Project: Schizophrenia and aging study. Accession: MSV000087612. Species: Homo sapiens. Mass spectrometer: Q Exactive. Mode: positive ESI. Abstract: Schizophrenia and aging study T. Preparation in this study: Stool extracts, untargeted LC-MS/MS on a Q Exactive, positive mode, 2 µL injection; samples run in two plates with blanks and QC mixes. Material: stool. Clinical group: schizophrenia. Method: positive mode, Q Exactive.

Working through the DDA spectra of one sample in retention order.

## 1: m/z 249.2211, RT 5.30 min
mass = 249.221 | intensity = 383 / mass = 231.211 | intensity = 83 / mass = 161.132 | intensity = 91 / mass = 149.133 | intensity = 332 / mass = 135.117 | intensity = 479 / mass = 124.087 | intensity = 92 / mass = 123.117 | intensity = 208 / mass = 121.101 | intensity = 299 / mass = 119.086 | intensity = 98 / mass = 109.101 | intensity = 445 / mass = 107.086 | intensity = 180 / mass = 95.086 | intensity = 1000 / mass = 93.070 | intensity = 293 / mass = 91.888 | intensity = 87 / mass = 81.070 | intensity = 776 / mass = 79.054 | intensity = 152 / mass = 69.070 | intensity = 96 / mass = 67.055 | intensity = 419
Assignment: The ion is C17H29O+. (p = 1.00).
Fragment ions: 67.055 C5H7+ loss of C12H22O | 69.070 C5H9+ loss of C12H20O | 79.054 C6H7+ loss of C11H22O | 81.070 C6H9+ loss of C11H20O | 93.070 C7H9+ loss of C10H20O | 95.086 C7H11+ loss of C10H18O | 107.086 C8H11+ loss of C9H18O | 109.101 C8H13+ loss of C9H16O | 119.086 C9H11+ loss of C8H18O | 121.101 C9H13+ loss of C8H16O | 123.117 C9H15+ loss of C8H14O | 135.117 C10H15+ loss of C7H14O | 149.133 C11H17+ loss of C6H12O | 161.132 C12H17+ loss of C5H12O | 231.211 C17H27+ loss of H2O | 249.221 C17H29O+ precursor

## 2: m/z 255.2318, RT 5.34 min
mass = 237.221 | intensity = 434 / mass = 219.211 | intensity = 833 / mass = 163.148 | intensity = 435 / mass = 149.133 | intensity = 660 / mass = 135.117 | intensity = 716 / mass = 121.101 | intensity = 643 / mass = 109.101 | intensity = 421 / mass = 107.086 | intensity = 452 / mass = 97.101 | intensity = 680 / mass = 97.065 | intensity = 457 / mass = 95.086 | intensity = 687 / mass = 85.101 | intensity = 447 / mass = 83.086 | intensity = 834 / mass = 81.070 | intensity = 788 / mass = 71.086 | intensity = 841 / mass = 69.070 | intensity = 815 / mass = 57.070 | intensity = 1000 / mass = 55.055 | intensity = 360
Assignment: The ion is C16H31O2+. Class: Fatty Acyls. (p = 1.00).
Fragment ions: 55.055 C4H7+ | 57.070 C4H9+ loss of C12H22O2 | 69.070 C5H9+ loss of C11H22O2 | 71.086 C5H11+ loss of C11H20O2 | 81.070 C6H9+ loss of C10H22O2 | 83.086 C6H11+ loss of C10H20O2 | 85.101 C6H13+ loss of C10H18O2 | 95.086 C7H11+ loss of C9H20O2 | 97.065 C6H9O+ loss of C10H22O | 97.101 C7H13+ loss of C9H18O2 | 107.086 C8H11+ loss of C8H20O2 | 109.101 C8H13+ loss of C8H18O2 | 121.101 C9H13+ loss of C7H18O2 | 135.117 C10H15+ loss of C6H16O2 | 219.211 C16H27+ loss of 2 H2O | 237.221 C16H29O+ loss of H2O

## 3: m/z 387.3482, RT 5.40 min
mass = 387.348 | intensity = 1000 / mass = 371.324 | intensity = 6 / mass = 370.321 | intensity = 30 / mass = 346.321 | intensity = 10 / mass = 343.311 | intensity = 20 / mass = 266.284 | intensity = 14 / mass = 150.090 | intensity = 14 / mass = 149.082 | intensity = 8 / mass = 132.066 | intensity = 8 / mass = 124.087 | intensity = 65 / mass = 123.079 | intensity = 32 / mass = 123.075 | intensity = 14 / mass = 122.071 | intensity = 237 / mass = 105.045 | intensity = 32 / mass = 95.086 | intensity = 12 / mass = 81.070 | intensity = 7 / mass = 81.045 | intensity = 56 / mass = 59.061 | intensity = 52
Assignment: Ion C24H43N4+, likely [M+H]+ of C24H42N4; structure open. (p = 0.79).
Fragment ions: 59.061 C2H7N2+ | 81.045 C4H5N2+ | 95.086 C7H11+ | 105.045 C6H5N2+ | 122.071 C6H8N3+ | 123.079 C6H9N3+• | 124.087 C6H10N3+ | 266.284 C18H36N+ loss of C6H7N3 | 343.311 C23H39N2+ loss of CH4N2 | 346.321 C22H40N3+ loss of C2H3N | 370.321 C24H40N3+ loss of NH3 | 387.348 C24H43N4+ precursor

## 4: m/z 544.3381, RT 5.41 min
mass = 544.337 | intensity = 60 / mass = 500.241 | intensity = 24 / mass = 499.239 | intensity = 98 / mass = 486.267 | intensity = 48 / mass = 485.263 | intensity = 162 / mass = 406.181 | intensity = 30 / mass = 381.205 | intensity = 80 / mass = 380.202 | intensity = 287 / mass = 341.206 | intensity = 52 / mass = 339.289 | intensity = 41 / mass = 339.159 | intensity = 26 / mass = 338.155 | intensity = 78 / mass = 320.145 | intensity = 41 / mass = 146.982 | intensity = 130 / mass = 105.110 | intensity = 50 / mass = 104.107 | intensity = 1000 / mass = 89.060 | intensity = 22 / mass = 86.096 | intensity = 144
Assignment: Ion C26H52NNaO7P+, likely [M+Na]+ of C26H52NO7P; structure open. Class: Glycerophospholipids. (p = 0.94).
Fragment ions: 86.096 C5H12N+ | 104.107 C5H14NO+ | 146.982 C2H5NaO4P+ | 339.289 C21H39O3+ | 485.263 C23H43NaO7P+ loss of C3H9N | 544.337 C26H52NNaO7P+ precursor

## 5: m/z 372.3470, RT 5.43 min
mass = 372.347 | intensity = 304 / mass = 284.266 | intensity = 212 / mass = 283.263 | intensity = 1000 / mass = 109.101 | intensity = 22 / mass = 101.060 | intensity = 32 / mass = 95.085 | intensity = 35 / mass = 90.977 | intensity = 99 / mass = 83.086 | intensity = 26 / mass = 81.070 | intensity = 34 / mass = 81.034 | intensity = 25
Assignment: The ion is C22H46NO3+. (p = 0.95).
Fragment ions: 283.263 C18H35O2+ loss of C4H11NO | 372.347 C22H46NO3+ precursor
